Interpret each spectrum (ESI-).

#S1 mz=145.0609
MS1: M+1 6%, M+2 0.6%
strong (>30%): 109.0397 [C5H5N2O- loss of 2 H2O] 127.0503 [C5H7N2O2- loss of H2O] 128.0343 [C5H6NO3- loss of NH3] 145.0609 [C5H9N2O3- precursor]
medium (5-30%): 74.0236 [C2H4NO2- loss of C3H5NO] 84.0444 [C4H6NO- loss of CH3NO2] 101.0709 [C4H9N2O- loss of CO2] 125.0347
weak (<5%): 82.0289 98.0236 [C4H4NO2- loss of CH5NO] 127.1474
Annotation?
[M-H]-, C5H10N2O3, NC(=O)CCC(N)C(=O)O, Glutamine [level 2] The isomer Ala-gly (CC(N)C(=O)NCC(=O)O) fits about as well. (Organic acids and derivatives / Carboxylic acids and derivatives). RT 646 s. CE 30.

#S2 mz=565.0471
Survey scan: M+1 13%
strong (>30%): 78.9579 [O3P-] 323.0282
medium (5-30%): 96.9685 [H2O4P-] 211.0004 [C5H8O7P-] 241.0114 272.9571 280.0223 320.9778 384.9839
weak (<5%): 158.9244
Identity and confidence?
C15H24N2O17P2, seen as [M-H]-. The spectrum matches Uridine diphosphate glucose, O=c1ccn(C2OC(COP(=O)(O)OP(=O)(O)OC3OC(CO)C(O)C(O)C3O)C(O)C2O)c(=O)[nH]1 (MSI level 2). Regioisomers cannot be ruled out by MS2. (Nucleosides, nucleotides, and analogues > Pyrimidine nucleotides). RT 647 s. CE 30.

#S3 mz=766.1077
strong (>30%): 78.9580 [O3P-] 134.0461 [C5H4N5-] 158.9244 339.0780 408.0115 419.0429 426.0218
medium (5-30%): 71.0550 76.9982 96.9684 218.7805 242.9920 243.2580 272.9573 328.0454 346.0560 437.0554 613.8453
What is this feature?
C21H36N7O16P3S, [M-H]-: Coenzyme a or an isomer (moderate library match). CC(C)(COP(=O)(O)OP(=O)(O)OCC1OC(n2cnc3c(N)ncnc32)C(O)C1OP(=O)(O)O)C(O)C(=O)NCCC(=O)NCCS. Belongs to Nucleosides, nucleotides, and analogues / Purine nucleotides. RT 648 s. CE 30.

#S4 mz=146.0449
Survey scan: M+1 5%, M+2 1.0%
strong (>30%): 102.0550 [C4H8NO2- loss of CO2] 128.0343 [C5H6NO3- loss of H2O] 146.0449 [C5H8NO4- precursor]
weak (<5%): 61.9871 85.0284
Best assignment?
Ion formula C5H8NO4-; adduct and structure open. Class: Carboxylic acids and derivatives. (p = 1.00). RT 648 s. CE 30.

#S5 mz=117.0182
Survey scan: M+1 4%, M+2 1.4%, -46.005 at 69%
strong (>30%): 73.0284 [C3H5O2- loss of CO2] 99.9247 117.0182 [C4H5O4- precursor]
medium (5-30%): 99.0077 [C4H3O3- loss of H2O]
Best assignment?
Ion formula C4H5O4-; adduct and structure open. (p = 1.00). RT 648 s. CE 30.

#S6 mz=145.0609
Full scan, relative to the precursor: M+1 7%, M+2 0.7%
strong (>30%): 102.0550 [C4H8NO2- loss of HNCO] 127.0503 [C5H7N2O2- loss of H2O] 128.0343 [C5H6NO3- loss of NH3] 145.0610 [C5H9N2O3- precursor]
medium (5-30%): 84.0443 [C4H6NO- loss of CH3NO2] 109.0397 [C5H5N2O- loss of 2 H2O]
weak (<5%): 74.0237 101.0710 [C4H9N2O- loss of CO2] 125.0347
Annotation?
[M-H]- of C5H10N2O3: Glutamine, NC(=O)CCC(N)C(=O)O. Class: Carboxylic acids and derivatives. (p = 0.91). RT 649 s. CE 30.
Possible structures for C5H10N2O3 [M-H]- (probability): Glutamine, NC(=O)CCC(N)C(=O)O: 0.91; something else: 0.09

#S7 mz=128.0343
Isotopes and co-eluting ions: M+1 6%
strong (>30%): 128.0343 [C5H6NO3- precursor]
weak (<5%): 82.0288 [C4H4NO- loss of CH2O2] 84.0444 [C4H6NO- loss of CO2]
Which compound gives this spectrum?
Ion formula C5H6NO3-; adduct and structure open. Class: Carboxylic acids and derivatives. (p = 1.00). RT 649 s. CE 30.

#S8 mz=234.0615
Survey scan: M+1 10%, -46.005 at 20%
strong (>30%): 73.0284 [C3H5O2-] 74.0236 [C2H4NO2-] 116.0343 [C4H6NO3-] 172.0608 [C7H10NO4- loss of CH2O3]
medium (5-30%): 97.0285 [C5H5O2-] 99.0077 [C4H3O3-] 112.0394 [C5H6NO2-] 115.0391 [C5H7O3-] 128.0706 [C6H10NO2-] 141.0184 [C6H5O4- loss of C2H7NO3] 154.0501 [C7H8NO3- loss of CH4O4] 159.0291 [C6H7O5- loss of C2H5NO2] 173.9568 174.0401 [C6H8NO5- loss of C2H4O2] 215.9132 216.0509 [C8H10NO6- loss of H2O] 234.0616 [C8H12NO7- precursor]
weak (<5%): 155.9460
Annotation?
Ion formula C8H12NO7-; adduct and structure open. (p = 0.99). RT 649 s. CE 30.

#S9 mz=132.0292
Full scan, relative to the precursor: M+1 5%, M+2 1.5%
strong (>30%): 71.0127 [C3H3O2- loss of CH3NO2] 88.0393 [C3H6NO2- loss of CO2] 115.0026 [C4H3O4- loss of NH3] 132.0292 [C4H6NO4- precursor]
medium (5-30%): 72.9920 [C2HO3- loss of C2H5NO] 89.0233 [C3H5O3- loss of HNCO]
weak (<5%): 114.0185 [C4H4NO3- loss of H2O]
Annotation?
[M-H]- of C4H7NO4: Aspartic acid, NC(CC(=O)O)C(=O)O. Class: Carboxylic acids and derivatives. (p = 0.95). RT 651 s. CE 30.
Possible structures for C4H7NO4 [M-H]- (probability): Aspartic acid, NC(CC(=O)O)C(=O)O: 0.95; something else: 0.05

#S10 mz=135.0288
strong (>30%): 75.0077 [C2H3O3- loss of C2H4O2] 117.0068 135.0290 [C4H7O5- precursor]
medium (5-30%): 59.0127 [C2H3O2- loss of C2H4O3] 71.0128 [C3H3O2- loss of CH2O2 + H2O] 72.9920 [C2HO3- loss of C2H6O2] 73.0170 89.0233 [C3H5O3- loss of CH2O2] 92.0242 109.9409 115.0026
weak (<5%): 65.9267 91.0274 118.0105
What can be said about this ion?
Ion formula C4H7O5-; adduct and structure open. Class: Organooxygen compounds. (p = 1.00). RT 651 s. CE 30.

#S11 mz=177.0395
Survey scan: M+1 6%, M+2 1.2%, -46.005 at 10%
strong (>30%): 73.0284 [C3H5O2-] 87.0077 [C3H3O3- loss of C3H6O3] 115.0390 [C5H7O3- loss of CH2O3] 117.0429 135.0553 161.0447
medium (5-30%): 59.0127 [C2H3O2-] 71.0127 [C3H3O2-] 71.0491 [C4H7O-] 75.0327 97.0284 [C5H5O2- loss of CH4O4] 99.0077 [C4H3O3- loss of C2H6O3] 109.0397 116.0424 117.0184 [C4H5O4- loss of C2H4O2] 159.0289 [C6H7O5- loss of H2O] 161.0082 [C5H5O6- loss of CH4] 161.0332
What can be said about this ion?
Ion formula C6H9O6-; adduct and structure open. (p = 0.92). RT 651 s. CE 30.

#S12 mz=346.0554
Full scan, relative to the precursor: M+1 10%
strong (>30%): 78.9580 [O3P-] 96.9686 [H2O4P-] 346.0556 [C10H13N5O7P- precursor]
medium (5-30%): 134.0462 [C5H4N5-] 211.0009
weak (<5%): 150.9793 [C3H4O5P-] 192.9902
Which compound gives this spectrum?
[M-H]- of adenosine 5'-monophosphate (C10H14N5O7P); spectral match. Nc1ncnc2c1ncn2C1OC(COP(=O)(O)O)C(O)C1O Ambiguous: 3'-AMP (Nc1ncnc2c1ncn2C1OC(CO)C(OP(=O)(O)O)C1O) fits too. RT 653 s. CE 30.

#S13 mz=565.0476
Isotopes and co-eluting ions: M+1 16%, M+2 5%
strong (>30%): 78.9580 [O3P-] 323.0284
medium (5-30%): 96.9686 [H2O4P-] 158.9245 211.0008 [C5H8O7P-] 241.0117 272.9573 280.0226 320.9782 384.9843 [C14H11O9P2-] 402.9948
weak (<5%): 111.0190 [C4H3N2O2-] 305.0181 565.0475 [C15H23N2O17P2- precursor]
Which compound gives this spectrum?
[M-H]- of Uridine diphosphate glucose (C15H24N2O17P2); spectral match. O=c1ccn(C2OC(COP(=O)(O)OP(=O)(O)OC3OC(CO)C(O)C(O)C3O)C(O)C2O)c(=O)[nH]1 No standard was run, so an isomer is possible. RT 654 s. CE 30.

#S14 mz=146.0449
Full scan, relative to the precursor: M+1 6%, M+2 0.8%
strong (>30%): 102.0550 [C4H8NO2- loss of CO2] 128.0343 [C5H6NO3- loss of H2O] 146.0449 [C5H8NO4- precursor]
medium (5-30%): 85.0283 [C4H5O2- loss of CH3NO2]
weak (<5%): 55.9888 74.8738 120.9728 123.8997
What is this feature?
[M-H]- of C5H9NO4: glutamic acid, NC(CCC(=O)O)C(=O)O. Class: Carboxylic acids and derivatives. (p = 0.95). RT 655 s. CE 30.
Possible structures for C5H9NO4 [M-H]- (probability): glutamic acid, NC(CCC(=O)O)C(=O)O: 0.95; something else: 0.05

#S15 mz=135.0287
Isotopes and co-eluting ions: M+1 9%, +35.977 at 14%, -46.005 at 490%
strong (>30%): 75.0076 [C2H3O3- loss of C2H4O2] 117.0067 135.0289 [C4H7O5- precursor]
medium (5-30%): 59.0127 [C2H3O2- loss of C2H4O3] 71.0127 [C3H3O2- loss of CH2O2 + H2O] 72.9920 [C2HO3- loss of C2H6O2] 73.0170 89.0233 [C3H5O3- loss of CH2O2] 115.0025
weak (<5%): 91.0275 92.0243 99.9247 109.9410
Identity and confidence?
Ion formula C4H7O5-; adduct and structure open. Class: Organooxygen compounds. (p = 1.00). RT 655 s. CE 30.

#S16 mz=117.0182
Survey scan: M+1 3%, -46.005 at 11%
strong (>30%): 73.0284 [C3H5O2- loss of CO2] 117.0183 [C4H5O4- precursor]
medium (5-30%): 99.0077 [C4H3O3- loss of H2O] 99.9247
Annotation?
Ion formula C4H5O4-; adduct and structure open. (p = 1.00). RT 657 s. CE 30.

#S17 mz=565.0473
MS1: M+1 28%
strong (>30%): 78.9579 [O3P-] 323.0283
medium (5-30%): 96.9685 [H2O4P-] 158.9246 211.0008 241.0114 272.9569 280.0222 320.9781 384.9842 [C14H11O9P2-] 402.9956
weak (<5%): 111.0188 [C4H3N2O2-] 305.0176 565.0439 [C15H23N2O17P2- precursor]
Annotation?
Putatively Uridine diphosphate glucose (C15H24N2O17P2, [M-H]-): O=c1ccn(C2OC(COP(=O)(O)OP(=O)(O)OC3OC(CO)C(O)C(O)C3O)C(O)C2O)c(=O)[nH]1 Stereochemistry is not determined. RT 658 s. CE 30.

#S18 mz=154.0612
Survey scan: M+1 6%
strong (>30%): 59.0127 [C2H3O2- acetate or sugar cross-ring ion] 154.0613 [C6H8N3O2- precursor]
medium (5-30%): 93.0447 [C5H5N2- loss of CH3NO2] 137.0347 [C6H5N2O2- loss of NH3]
weak (<5%): 110.0713 [C5H8N3- loss of CO2] 136.0507
What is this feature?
[M-H]- of C6H9N3O2: histidine, NC(Cc1c[nH]cn1)C(=O)O. Class: Carboxylic acids and derivatives. (p = 0.95). RT 658 s. CE 30.
Possible structures for C6H9N3O2 [M-H]- (probability): histidine, NC(Cc1c[nH]cn1)C(=O)O: 0.95; something else: 0.05

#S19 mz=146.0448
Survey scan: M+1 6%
strong (>30%): 102.0551 [C4H8NO2- loss of CO2] 128.0343 [C5H6NO3- loss of H2O] 146.0450 [C5H8NO4- precursor]
medium (5-30%): 85.0284 [C4H5O2- loss of CH3NO2]
weak (<5%): 103.0586 129.0185
Best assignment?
[M-H]- of C5H9NO4: glutamic acid, NC(CCC(=O)O)C(=O)O. (p = 0.95). RT 658 s. CE 30.
Possible structures for C5H9NO4 [M-H]- (probability): glutamic acid, NC(CCC(=O)O)C(=O)O: 0.95; something else: 0.05

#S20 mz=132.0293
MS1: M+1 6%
strong (>30%): 71.0127 [C3H3O2- loss of CH3NO2] 88.0393 [C3H6NO2- loss of CO2] 115.0026 [C4H3O4- loss of NH3] 132.0292 [C4H6NO4- precursor]
medium (5-30%): 72.9920 [C2HO3- loss of C2H5NO] 89.0234 [C3H5O3- loss of HNCO]
weak (<5%): 114.0187
Best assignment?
[M-H]- of C4H7NO4: Aspartic acid, NC(CC(=O)O)C(=O)O. Class: Carboxylic acids and derivatives. (p = 0.95). RT 659 s. CE 30.
Possible structures for C4H7NO4 [M-H]- (probability): Aspartic acid, NC(CC(=O)O)C(=O)O: 0.95; something else: 0.05

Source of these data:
Source: Mus musculus
Acquired on: Thermo Q Exactive HF-X Orbitrap
Preparation in this study: Liver cryo-homogenized, 30 mg extracted with acetonitrile/methanol/water (4/4/2), dried; HILIC (ZIC-HILIC) LC-MS on Q Exactive HF-X, positive and negative modes.
Study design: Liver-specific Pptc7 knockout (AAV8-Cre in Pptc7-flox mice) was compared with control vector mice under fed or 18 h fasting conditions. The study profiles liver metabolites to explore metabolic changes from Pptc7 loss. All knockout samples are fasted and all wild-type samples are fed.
Run details: method: HILIC negative mode; treatment: fasting 18 h; extract: acetonitrile/methanol/water 4/4/2; material: Liver; genotype: hepatic Pptc7 knockout
Study: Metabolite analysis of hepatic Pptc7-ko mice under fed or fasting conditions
